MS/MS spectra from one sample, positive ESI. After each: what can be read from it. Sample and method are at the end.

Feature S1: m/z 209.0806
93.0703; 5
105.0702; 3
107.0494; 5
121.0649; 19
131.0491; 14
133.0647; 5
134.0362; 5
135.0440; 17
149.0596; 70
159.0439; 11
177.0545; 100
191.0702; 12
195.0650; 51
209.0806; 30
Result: The ion is C11H13O4+. RT 0.0 min.
Fragment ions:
- m/z 93.0703 C7H9+
- m/z 107.0494 C7H7O+
- m/z 121.0649 C8H9O+ (loss of C3H4O3)
- m/z 131.0491 C9H7O+ (loss of C2H6O3)
- m/z 133.0647 C9H9O+ (loss of C2H4O3)
- m/z 135.0440 C8H7O2+ (loss of C3H6O2)
- m/z 149.0596 C9H9O2+ (loss of C2H4O2)
- m/z 159.0439 C10H7O2+ (loss of CH6O2)
- m/z 177.0545 C10H9O3+ (loss of CH4O)
- m/z 191.0702 C11H11O3+ (loss of H2O)
- m/z 195.0650 C10H11O4+ (loss of CH2)
- m/z 209.0806 C11H13O4+ precursor

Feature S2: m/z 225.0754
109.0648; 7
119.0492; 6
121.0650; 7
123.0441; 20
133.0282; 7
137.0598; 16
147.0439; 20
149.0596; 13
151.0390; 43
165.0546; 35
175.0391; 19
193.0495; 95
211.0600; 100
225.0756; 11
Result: The ion is C11H13O5+. RT 0.0 min.
Fragment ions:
- m/z 109.0648 C7H9O+
- m/z 119.0492 C8H7O+
- m/z 121.0650 C8H9O+
- m/z 123.0441 C7H7O2+
- m/z 133.0282 C8H5O2+ (loss of C3H8O3)
- m/z 137.0598 C8H9O2+ (loss of C3H4O3)
- m/z 147.0439 C9H7O2+ (loss of C2H6O3)
- m/z 149.0596 C9H9O2+ (loss of C2H4O3)
- m/z 151.0390 C8H7O3+ (loss of C3H6O2)
- m/z 165.0546 C9H9O3+ (loss of C2H4O2)
- m/z 175.0391 C10H7O3+ (loss of CH6O2)
- m/z 193.0495 C10H9O4+ (loss of CH4O)
- m/z 211.0600 C10H11O5+ (loss of CH2)
- m/z 225.0756 C11H13O5+ precursor

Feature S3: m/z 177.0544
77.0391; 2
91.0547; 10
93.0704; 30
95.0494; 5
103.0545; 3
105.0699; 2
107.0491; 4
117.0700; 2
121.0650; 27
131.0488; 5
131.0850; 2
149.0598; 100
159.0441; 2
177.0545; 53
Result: The ion is C10H9O3+. Likely class: Benzofurans. RT 0.1 min.
Fragment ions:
- m/z 91.0547 C7H7+ (loss of C3H2O3)
- m/z 93.0704 C7H9+ (loss of C3O3)
- m/z 95.0494 C6H7O+ (loss of C4H2O2)
- m/z 121.0650 C8H9O+ (loss of C2O2)
- m/z 131.0488 C9H7O+ (loss of CH2O2)
- m/z 149.0598 C9H9O2+ (loss of CO)
- m/z 177.0545 C10H9O3+ precursor

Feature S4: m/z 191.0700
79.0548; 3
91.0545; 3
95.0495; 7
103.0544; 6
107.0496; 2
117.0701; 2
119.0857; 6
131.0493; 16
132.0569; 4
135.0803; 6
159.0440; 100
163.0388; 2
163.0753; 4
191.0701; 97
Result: The ion is C11H11O3+. RT 0.2 min.
Fragment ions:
- m/z 95.0495 C6H7O+ (loss of C5H4O2)
- m/z 103.0544 C8H7+ (loss of C3H4O3)
- m/z 119.0857 C9H11+ (loss of C2O3)
- m/z 131.0493 C9H7O+ (loss of C2H4O2)
- m/z 135.0803 C9H11O+ (loss of C2O2)
- m/z 159.0440 C10H7O2+ (loss of CH4O)
- m/z 191.0701 C11H11O3+ precursor

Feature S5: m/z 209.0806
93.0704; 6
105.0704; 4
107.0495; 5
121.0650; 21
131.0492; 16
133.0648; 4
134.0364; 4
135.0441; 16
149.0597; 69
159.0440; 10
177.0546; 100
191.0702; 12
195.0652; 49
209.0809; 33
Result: The ion is C11H13O4+. RT 0.2 min.
Fragment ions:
- m/z 93.0704 C7H9+
- m/z 107.0495 C7H7O+
- m/z 121.0650 C8H9O+ (loss of C3H4O3)
- m/z 131.0492 C9H7O+ (loss of C2H6O3)
- m/z 133.0648 C9H9O+ (loss of C2H4O3)
- m/z 135.0441 C8H7O2+ (loss of C3H6O2)
- m/z 149.0597 C9H9O2+ (loss of C2H4O2)
- m/z 159.0440 C10H7O2+ (loss of CH6O2)
- m/z 177.0546 C10H9O3+ (loss of CH4O)
- m/z 191.0702 C11H11O3+ (loss of H2O)
- m/z 195.0652 C10H11O4+ (loss of CH2)
- m/z 209.0809 C11H13O4+ precursor

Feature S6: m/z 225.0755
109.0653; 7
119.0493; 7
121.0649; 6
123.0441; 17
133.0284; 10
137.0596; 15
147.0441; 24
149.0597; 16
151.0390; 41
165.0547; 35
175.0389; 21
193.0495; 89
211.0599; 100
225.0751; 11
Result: The ion is C11H13O5+. RT 0.1 min.
Fragment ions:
- m/z 109.0653 C7H9O+
- m/z 119.0493 C8H7O+
- m/z 121.0649 C8H9O+
- m/z 123.0441 C7H7O2+
- m/z 133.0284 C8H5O2+ (loss of C3H8O3)
- m/z 137.0596 C8H9O2+ (loss of C3H4O3)
- m/z 147.0441 C9H7O2+ (loss of C2H6O3)
- m/z 149.0597 C9H9O2+ (loss of C2H4O3)
- m/z 151.0390 C8H7O3+ (loss of C3H6O2)
- m/z 165.0547 C9H9O3+ (loss of C2H4O2)
- m/z 175.0389 C10H7O3+ (loss of CH6O2)
- m/z 193.0495 C10H9O4+ (loss of CH4O)
- m/z 211.0599 C10H11O5+ (loss of CH2)
- m/z 225.0751 C11H13O5+ precursor

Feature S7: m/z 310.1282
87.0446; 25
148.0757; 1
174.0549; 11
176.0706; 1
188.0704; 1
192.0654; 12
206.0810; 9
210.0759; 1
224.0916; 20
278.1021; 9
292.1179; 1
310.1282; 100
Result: C15H20NO6+; most likely C15H19NO6 as [M+H]+. No structure assigned. RT 0.7 min.
Fragment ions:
- m/z 87.0446 C4H7O2+
- m/z 174.0549 C10H8NO2+
- m/z 192.0654 C10H10NO3+
- m/z 206.0810 C11H12NO3+
- m/z 210.0759 C10H12NO4+
- m/z 224.0916 C11H14NO4+ (loss of C4H6O2)
- m/z 278.1021 C14H16NO5+ (loss of CH4O)
- m/z 310.1282 C15H20NO6+ precursor

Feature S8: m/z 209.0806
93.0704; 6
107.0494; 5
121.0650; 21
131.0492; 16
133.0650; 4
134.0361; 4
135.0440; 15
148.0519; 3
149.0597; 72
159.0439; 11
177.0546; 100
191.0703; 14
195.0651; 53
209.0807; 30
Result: The ion is C11H13O4+. RT 0.1 min.
Fragment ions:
- m/z 93.0704 C7H9+
- m/z 107.0494 C7H7O+
- m/z 121.0650 C8H9O+ (loss of C3H4O3)
- m/z 131.0492 C9H7O+ (loss of C2H6O3)
- m/z 133.0650 C9H9O+ (loss of C2H4O3)
- m/z 135.0440 C8H7O2+ (loss of C3H6O2)
- m/z 149.0597 C9H9O2+ (loss of C2H4O2)
- m/z 159.0439 C10H7O2+ (loss of CH6O2)
- m/z 177.0546 C10H9O3+ (loss of CH4O)
- m/z 191.0703 C11H11O3+ (loss of H2O)
- m/z 195.0651 C10H11O4+ (loss of CH2)
- m/z 209.0807 C11H13O4+ precursor

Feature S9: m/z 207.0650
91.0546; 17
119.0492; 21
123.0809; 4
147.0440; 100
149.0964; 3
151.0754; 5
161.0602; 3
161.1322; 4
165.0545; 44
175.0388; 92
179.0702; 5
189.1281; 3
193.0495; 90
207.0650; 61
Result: The ion is C11H11O4+. RT 0.3 min.
Fragment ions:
- m/z 91.0546 C7H7+
- m/z 119.0492 C8H7O+ (loss of C3H4O3)
- m/z 123.0809 C8H11O+ (loss of C3O3)
- m/z 147.0440 C9H7O2+ (loss of C2H4O2)
- m/z 151.0754 C9H11O2+ (loss of C2O2)
- m/z 165.0545 C9H9O3+ (loss of C2H2O)
- m/z 175.0388 C10H7O3+ (loss of CH4O)
- m/z 179.0702 C10H11O3+ (loss of CO)
- m/z 193.0495 C10H9O4+ (loss of CH2)
- m/z 207.0650 C11H11O4+ precursor

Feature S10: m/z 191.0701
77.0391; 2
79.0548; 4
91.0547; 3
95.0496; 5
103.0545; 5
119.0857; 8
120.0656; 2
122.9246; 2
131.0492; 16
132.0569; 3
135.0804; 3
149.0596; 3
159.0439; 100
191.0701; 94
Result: The ion is C11H11O3+. RT 0.6 min.
Fragment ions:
- m/z 95.0496 C6H7O+ (loss of C5H4O2)
- m/z 103.0545 C8H7+ (loss of C3H4O3)
- m/z 119.0857 C9H11+ (loss of C2O3)
- m/z 131.0492 C9H7O+ (loss of C2H4O2)
- m/z 159.0439 C10H7O2+ (loss of CH4O)
- m/z 191.0701 C11H11O3+ precursor

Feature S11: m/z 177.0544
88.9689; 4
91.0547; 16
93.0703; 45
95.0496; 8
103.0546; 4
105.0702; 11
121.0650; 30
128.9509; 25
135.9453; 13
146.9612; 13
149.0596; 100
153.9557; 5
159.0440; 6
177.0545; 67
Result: Ion formula probably C10H9O3+. RT 0.9 min.
Fragment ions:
- m/z 91.0547 C7H7+ (loss of C3H2O3)
- m/z 93.0703 C7H9+ (loss of C3O3)
- m/z 95.0496 C6H7O+ (loss of C4H2O2)
- m/z 105.0702 C8H9+ (loss of C2O3)
- m/z 121.0650 C8H9O+ (loss of C2O2)
- m/z 149.0596 C9H9O2+ (loss of CO)
- m/z 159.0440 C10H7O2+ (loss of H2O)
- m/z 177.0545 C10H9O3+ precursor

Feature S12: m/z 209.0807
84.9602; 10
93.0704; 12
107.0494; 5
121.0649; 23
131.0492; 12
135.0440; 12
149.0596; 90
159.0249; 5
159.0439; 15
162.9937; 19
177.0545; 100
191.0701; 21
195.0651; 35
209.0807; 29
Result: The ion is C11H13O4+. RT 0.5 min.
Fragment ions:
- m/z 93.0704 C7H9+
- m/z 107.0494 C7H7O+
- m/z 121.0649 C8H9O+ (loss of C3H4O3)
- m/z 131.0492 C9H7O+ (loss of C2H6O3)
- m/z 135.0440 C8H7O2+ (loss of C3H6O2)
- m/z 149.0596 C9H9O2+ (loss of C2H4O2)
- m/z 159.0439 C10H7O2+ (loss of CH6O2)
- m/z 177.0545 C10H9O3+ (loss of CH4O)
- m/z 191.0701 C11H11O3+ (loss of H2O)
- m/z 195.0651 C10H11O4+ (loss of CH2)
- m/z 209.0807 C11H13O4+ precursor

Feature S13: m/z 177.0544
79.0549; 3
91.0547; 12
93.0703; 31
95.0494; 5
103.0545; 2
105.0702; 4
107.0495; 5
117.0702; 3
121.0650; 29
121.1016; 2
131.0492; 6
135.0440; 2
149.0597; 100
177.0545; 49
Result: The ion is C10H9O3+. Likely class: Benzofurans. RT 0.0 min.
Fragment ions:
- m/z 91.0547 C7H7+ (loss of C3H2O3)
- m/z 93.0703 C7H9+ (loss of C3O3)
- m/z 95.0494 C6H7O+ (loss of C4H2O2)
- m/z 107.0495 C7H7O+ (loss of C3H2O2)
- m/z 121.0650 C8H9O+ (loss of C2O2)
- m/z 131.0492 C9H7O+ (loss of CH2O2)
- m/z 149.0597 C9H9O2+ (loss of CO)
- m/z 177.0545 C10H9O3+ precursor

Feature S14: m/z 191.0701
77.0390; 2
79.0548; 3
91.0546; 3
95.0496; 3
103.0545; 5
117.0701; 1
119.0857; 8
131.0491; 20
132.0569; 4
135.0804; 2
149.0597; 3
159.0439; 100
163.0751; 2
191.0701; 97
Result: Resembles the [M+H-H2O]+ spectrum of Sinapyl alcohol (COc1cc(C=CCO)cc(OC)c1O, m/z 193.0859); the precursor differs by -H2. (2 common, 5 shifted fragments) Ion formula C11H11O3+. The scaffold is a hypothesis. RT 0.4 min.
Fragment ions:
- m/z 77.0390 C6H5+
- m/z 79.0548 C6H7+
- m/z 91.0546 C7H7+
- m/z 95.0496 C6H7O+ (loss of C5H4O2)
- m/z 103.0545 C8H7+ (loss of C3H4O3)
- m/z 117.0701 C9H9+ (loss of C2H2O3)
- m/z 119.0857 C9H11+ (loss of C2O3)
- m/z 131.0491 C9H7O+ (loss of C2H4O2)
- m/z 135.0804 C9H11O+ (loss of C2O2)
- m/z 149.0597 C9H9O2+ (loss of C2H2O)
- m/z 159.0439 C10H7O2+ (loss of CH4O)
- m/z 163.0751 C10H11O2+ (loss of CO)
- m/z 191.0701 C11H11O3+ precursor

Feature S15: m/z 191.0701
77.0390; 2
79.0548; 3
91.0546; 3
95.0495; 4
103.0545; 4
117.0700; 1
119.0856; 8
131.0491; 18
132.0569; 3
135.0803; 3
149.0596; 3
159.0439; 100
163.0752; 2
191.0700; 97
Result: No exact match. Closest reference: Sinapyl alcohol, COc1cc(C=CCO)cc(OC)c1O ([M+H-H2O]+ 193.0859), shifted by -2.0157 (-H2). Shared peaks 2, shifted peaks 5. Ion formula C11H11O3+. Treat the relationship as a lead only. RT 0.3 min.
Fragment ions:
- m/z 77.0390 C6H5+
- m/z 79.0548 C6H7+
- m/z 91.0546 C7H7+
- m/z 95.0495 C6H7O+ (loss of C5H4O2)
- m/z 103.0545 C8H7+ (loss of C3H4O3)
- m/z 117.0700 C9H9+ (loss of C2H2O3)
- m/z 119.0856 C9H11+ (loss of C2O3)
- m/z 131.0491 C9H7O+ (loss of C2H4O2)
- m/z 135.0803 C9H11O+ (loss of C2O2)
- m/z 149.0596 C9H9O2+ (loss of C2H2O)
- m/z 159.0439 C10H7O2+ (loss of CH4O)
- m/z 163.0752 C10H11O2+ (loss of CO)
- m/z 191.0700 C11H11O3+ precursor

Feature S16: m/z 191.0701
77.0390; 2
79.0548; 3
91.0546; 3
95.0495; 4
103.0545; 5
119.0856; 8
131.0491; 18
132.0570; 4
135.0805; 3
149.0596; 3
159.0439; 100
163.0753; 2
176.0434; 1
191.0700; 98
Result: The ion is C11H11O3+. RT 0.7 min.
Fragment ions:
- m/z 103.0545 C8H7+ (loss of C3H4O3)
- m/z 119.0856 C9H11+ (loss of C2O3)
- m/z 131.0491 C9H7O+ (loss of C2H4O2)
- m/z 159.0439 C10H7O2+ (loss of CH4O)
- m/z 191.0700 C11H11O3+ precursor

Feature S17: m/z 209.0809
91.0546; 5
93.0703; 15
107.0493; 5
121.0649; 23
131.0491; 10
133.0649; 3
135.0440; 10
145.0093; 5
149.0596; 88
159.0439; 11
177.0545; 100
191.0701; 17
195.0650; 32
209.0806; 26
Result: The ion is C11H13O4+. RT 0.7 min.
Fragment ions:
- m/z 91.0546 C7H7+
- m/z 93.0703 C7H9+
- m/z 107.0493 C7H7O+
- m/z 121.0649 C8H9O+ (loss of C3H4O3)
- m/z 131.0491 C9H7O+ (loss of C2H6O3)
- m/z 135.0440 C8H7O2+ (loss of C3H6O2)
- m/z 149.0596 C9H9O2+ (loss of C2H4O2)
- m/z 159.0439 C10H7O2+ (loss of CH6O2)
- m/z 177.0545 C10H9O3+ (loss of CH4O)
- m/z 191.0701 C11H11O3+ (loss of H2O)
- m/z 195.0650 C10H11O4+ (loss of CH2)
- m/z 209.0806 C11H13O4+ precursor

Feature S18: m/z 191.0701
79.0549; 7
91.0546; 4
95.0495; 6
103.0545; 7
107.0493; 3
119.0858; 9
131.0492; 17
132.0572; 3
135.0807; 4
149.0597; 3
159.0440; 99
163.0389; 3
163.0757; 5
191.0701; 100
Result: The ion is C11H11O3+. RT 0.0 min.
Fragment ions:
- m/z 79.0549 C6H7+
- m/z 95.0495 C6H7O+ (loss of C5H4O2)
- m/z 103.0545 C8H7+ (loss of C3H4O3)
- m/z 119.0858 C9H11+ (loss of C2O3)
- m/z 131.0492 C9H7O+ (loss of C2H4O2)
- m/z 135.0807 C9H11O+ (loss of C2O2)
- m/z 159.0440 C10H7O2+ (loss of CH4O)
- m/z 163.0757 C10H11O2+ (loss of CO)
- m/z 191.0701 C11H11O3+ precursor

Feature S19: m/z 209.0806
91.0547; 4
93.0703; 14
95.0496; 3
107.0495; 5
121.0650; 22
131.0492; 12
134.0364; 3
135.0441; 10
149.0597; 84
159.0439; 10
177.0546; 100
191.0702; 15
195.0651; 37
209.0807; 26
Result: The ion is C11H13O4+. RT 0.9 min.
Fragment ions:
- m/z 91.0547 C7H7+
- m/z 93.0703 C7H9+
- m/z 107.0495 C7H7O+
- m/z 121.0650 C8H9O+ (loss of C3H4O3)
- m/z 131.0492 C9H7O+ (loss of C2H6O3)
- m/z 135.0441 C8H7O2+ (loss of C3H6O2)
- m/z 149.0597 C9H9O2+ (loss of C2H4O2)
- m/z 159.0439 C10H7O2+ (loss of CH6O2)
- m/z 177.0546 C10H9O3+ (loss of CH4O)
- m/z 191.0702 C11H11O3+ (loss of H2O)
- m/z 195.0651 C10H11O4+ (loss of CH2)
- m/z 209.0807 C11H13O4+ precursor

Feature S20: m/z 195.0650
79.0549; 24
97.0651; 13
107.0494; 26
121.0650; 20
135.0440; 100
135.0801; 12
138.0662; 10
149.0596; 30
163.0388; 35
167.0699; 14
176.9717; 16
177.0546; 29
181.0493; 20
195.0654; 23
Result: The ion is C10H11O4+. RT 0.4 min.
Fragment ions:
- m/z 79.0549 C6H7+
- m/z 97.0651 C6H9O+ (loss of C4H2O3)
- m/z 107.0494 C7H7O+ (loss of C3H4O3)
- m/z 121.0650 C8H9O+ (loss of C2H2O3)
- m/z 135.0440 C8H7O2+ (loss of C2H4O2)
- m/z 149.0596 C9H9O2+ (loss of CH2O2)
- m/z 163.0388 C9H7O3+ (loss of CH4O)
- m/z 167.0699 C9H11O3+ (loss of CO)
- m/z 177.0546 C10H9O3+ (loss of H2O)
- m/z 181.0493 C9H9O4+ (loss of CH2)
- m/z 195.0654 C10H11O4+ precursor

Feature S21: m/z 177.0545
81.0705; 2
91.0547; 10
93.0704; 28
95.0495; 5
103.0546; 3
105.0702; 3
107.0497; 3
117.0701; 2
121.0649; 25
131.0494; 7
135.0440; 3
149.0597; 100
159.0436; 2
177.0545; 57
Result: The ion is C10H9O3+. Likely class: Benzofurans. RT 0.2 min.
Fragment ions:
- m/z 91.0547 C7H7+ (loss of C3H2O3)
- m/z 93.0704 C7H9+ (loss of C3O3)
- m/z 95.0495 C6H7O+ (loss of C4H2O2)
- m/z 121.0649 C8H9O+ (loss of C2O2)
- m/z 131.0494 C9H7O+ (loss of CH2O2)
- m/z 149.0597 C9H9O2+ (loss of CO)
- m/z 177.0545 C10H9O3+ precursor

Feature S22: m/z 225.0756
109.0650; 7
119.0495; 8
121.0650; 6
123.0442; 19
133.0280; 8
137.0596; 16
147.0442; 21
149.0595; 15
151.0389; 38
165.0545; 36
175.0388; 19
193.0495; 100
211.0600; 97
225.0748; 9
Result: The ion is C11H13O5+. RT 0.2 min.
Fragment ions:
- m/z 109.0650 C7H9O+
- m/z 119.0495 C8H7O+
- m/z 121.0650 C8H9O+
- m/z 123.0442 C7H7O2+
- m/z 133.0280 C8H5O2+ (loss of C3H8O3)
- m/z 137.0596 C8H9O2+ (loss of C3H4O3)
- m/z 147.0442 C9H7O2+ (loss of C2H6O3)
- m/z 149.0595 C9H9O2+ (loss of C2H4O3)
- m/z 151.0389 C8H7O3+ (loss of C3H6O2)
- m/z 165.0545 C9H9O3+ (loss of C2H4O2)
- m/z 175.0388 C10H7O3+ (loss of CH6O2)
- m/z 193.0495 C10H9O4+ (loss of CH4O)
- m/z 211.0600 C10H11O5+ (loss of CH2)
- m/z 225.0748 C11H13O5+ precursor

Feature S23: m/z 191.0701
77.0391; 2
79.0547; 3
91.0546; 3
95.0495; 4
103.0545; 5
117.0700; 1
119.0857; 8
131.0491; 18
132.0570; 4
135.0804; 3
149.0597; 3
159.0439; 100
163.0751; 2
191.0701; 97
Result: The ion is C11H11O3+. RT 0.9 min.
Fragment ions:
- m/z 95.0495 C6H7O+ (loss of C5H4O2)
- m/z 103.0545 C8H7+ (loss of C3H4O3)
- m/z 119.0857 C9H11+ (loss of C2O3)
- m/z 131.0491 C9H7O+ (loss of C2H4O2)
- m/z 159.0439 C10H7O2+ (loss of CH4O)
- m/z 191.0701 C11H11O3+ precursor

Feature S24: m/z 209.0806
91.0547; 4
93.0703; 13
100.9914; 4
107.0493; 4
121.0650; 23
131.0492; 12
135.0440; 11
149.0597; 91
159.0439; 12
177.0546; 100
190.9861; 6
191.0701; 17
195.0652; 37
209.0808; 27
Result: The ion is C11H13O4+. RT 0.8 min.
Fragment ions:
- m/z 91.0547 C7H7+
- m/z 93.0703 C7H9+
- m/z 107.0493 C7H7O+
- m/z 121.0650 C8H9O+ (loss of C3H4O3)
- m/z 131.0492 C9H7O+ (loss of C2H6O3)
- m/z 135.0440 C8H7O2+ (loss of C3H6O2)
- m/z 149.0597 C9H9O2+ (loss of C2H4O2)
- m/z 159.0439 C10H7O2+ (loss of CH6O2)
- m/z 177.0546 C10H9O3+ (loss of CH4O)
- m/z 191.0701 C11H11O3+ (loss of H2O)
- m/z 195.0652 C10H11O4+ (loss of CH2)
- m/z 209.0808 C11H13O4+ precursor

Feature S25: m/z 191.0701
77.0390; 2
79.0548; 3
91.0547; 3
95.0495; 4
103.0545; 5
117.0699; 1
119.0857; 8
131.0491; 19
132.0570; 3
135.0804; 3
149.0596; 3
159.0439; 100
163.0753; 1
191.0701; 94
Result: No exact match. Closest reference: Sinapyl alcohol, COc1cc(C=CCO)cc(OC)c1O ([M+H-H2O]+ 193.0859), shifted by -2.0157 (-H2). (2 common, 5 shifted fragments) That gives C11H11O3+. The scaffold is a hypothesis. RT 0.5 min.
Fragment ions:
- m/z 77.0390 C6H5+
- m/z 79.0548 C6H7+
- m/z 91.0547 C7H7+
- m/z 95.0495 C6H7O+ (loss of C5H4O2)
- m/z 103.0545 C8H7+ (loss of C3H4O3)
- m/z 117.0699 C9H9+ (loss of C2H2O3)
- m/z 119.0857 C9H11+ (loss of C2O3)
- m/z 131.0491 C9H7O+ (loss of C2H4O2)
- m/z 135.0804 C9H11O+ (loss of C2O2)
- m/z 149.0596 C9H9O2+ (loss of C2H2O)
- m/z 159.0439 C10H7O2+ (loss of CH4O)
- m/z 163.0753 C10H11O2+ (loss of CO)
- m/z 191.0701 C11H11O3+ precursor

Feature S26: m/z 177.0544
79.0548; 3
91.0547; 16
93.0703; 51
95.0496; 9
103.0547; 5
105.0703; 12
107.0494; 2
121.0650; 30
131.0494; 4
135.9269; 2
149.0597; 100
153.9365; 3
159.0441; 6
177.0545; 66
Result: The ion is C10H9O3+. Likely class: Benzofurans. RT 0.7 min.
Fragment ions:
- m/z 91.0547 C7H7+ (loss of C3H2O3)
- m/z 93.0703 C7H9+ (loss of C3O3)
- m/z 95.0496 C6H7O+ (loss of C4H2O2)
- m/z 103.0547 C8H7+ (loss of C2H2O3)
- m/z 105.0703 C8H9+ (loss of C2O3)
- m/z 121.0650 C8H9O+ (loss of C2O2)
- m/z 149.0597 C9H9O2+ (loss of CO)
- m/z 159.0441 C10H7O2+ (loss of H2O)
- m/z 177.0545 C10H9O3+ precursor

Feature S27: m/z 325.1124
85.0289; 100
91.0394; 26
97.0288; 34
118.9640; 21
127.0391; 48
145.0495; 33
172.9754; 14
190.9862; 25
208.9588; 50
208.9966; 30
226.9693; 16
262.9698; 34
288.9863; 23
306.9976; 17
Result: The ion is C12H21O10+. RT 0.8 min.
Fragment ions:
- m/z 85.0289 C4H5O2+
- m/z 91.0394 C3H7O3+
- m/z 97.0288 C5H5O2+
- m/z 127.0391 C6H7O3+
- m/z 145.0495 C6H9O4+

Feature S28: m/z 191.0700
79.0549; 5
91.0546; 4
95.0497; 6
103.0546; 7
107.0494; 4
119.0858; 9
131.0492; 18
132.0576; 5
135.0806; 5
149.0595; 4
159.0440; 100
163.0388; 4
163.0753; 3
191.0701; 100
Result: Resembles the [M+H-H2O]+ spectrum of IsoFerulic acid (COc1ccc(C=CC(=O)O)cc1O, m/z 177.0546); the precursor differs by +CH2. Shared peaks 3, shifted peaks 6. That gives C11H11O3+. The formula is firmer than the structure. RT 0.1 min.
Fragment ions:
- m/z 103.0546 C8H7+ (loss of C3H4O3)
- m/z 119.0858 C9H11+ (loss of C2O3)
- m/z 131.0492 C9H7O+ (loss of C2H4O2)
- m/z 135.0806 C9H11O+ (loss of C2O2)
- m/z 149.0595 C9H9O2+ (loss of C2H2O)
- m/z 159.0440 C10H7O2+ (loss of CH4O)
- m/z 163.0388 C9H7O3+ (loss of C2H4)
- m/z 163.0753 C10H11O2+ (loss of CO)
- m/z 191.0701 C11H11O3+ precursor

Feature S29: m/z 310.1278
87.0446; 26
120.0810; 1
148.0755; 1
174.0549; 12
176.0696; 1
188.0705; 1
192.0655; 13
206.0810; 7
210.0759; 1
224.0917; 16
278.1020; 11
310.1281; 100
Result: The ion is C15H20NO6+. RT 0.9 min.
Fragment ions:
- m/z 87.0446 C4H7O2+
- m/z 148.0755 C9H10NO+
- m/z 174.0549 C10H8NO2+
- m/z 188.0705 C11H10NO2+
- m/z 192.0655 C10H10NO3+
- m/z 206.0810 C11H12NO3+
- m/z 210.0759 C10H12NO4+
- m/z 224.0917 C11H14NO4+ (loss of C4H6O2)
- m/z 278.1020 C14H16NO5+ (loss of CH4O)
- m/z 310.1281 C15H20NO6+ precursor

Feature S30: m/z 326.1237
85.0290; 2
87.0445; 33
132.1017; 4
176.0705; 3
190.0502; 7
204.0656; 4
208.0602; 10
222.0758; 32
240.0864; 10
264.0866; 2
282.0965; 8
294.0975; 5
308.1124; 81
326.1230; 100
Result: Ion formula probably C15H20NO7+. This ion alone may not settle the call. RT 0.8 min.
Fragment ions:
- m/z 87.0445 C4H7O2+
- m/z 132.1017 C6H14NO2+
- m/z 190.0502 C10H8NO3+
- m/z 204.0656 C11H10NO3+
- m/z 208.0602 C10H10NO4+
- m/z 222.0758 C11H12NO4+
- m/z 240.0864 C11H14NO5+ (loss of C4H6O2)
- m/z 294.0975 C14H16NO6+ (loss of CH4O)
- m/z 308.1124 C15H18NO6+ (loss of H2O)
- m/z 326.1230 C15H20NO7+ precursor

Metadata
Source: Stachytarpheta cayennensis
MS platform: Q Exactive
Latitude and longitude as deposited: 21.63 N, 158.04 W
Extract: methanol-water (4:1)
Method: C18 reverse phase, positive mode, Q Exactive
Material: plant
Project: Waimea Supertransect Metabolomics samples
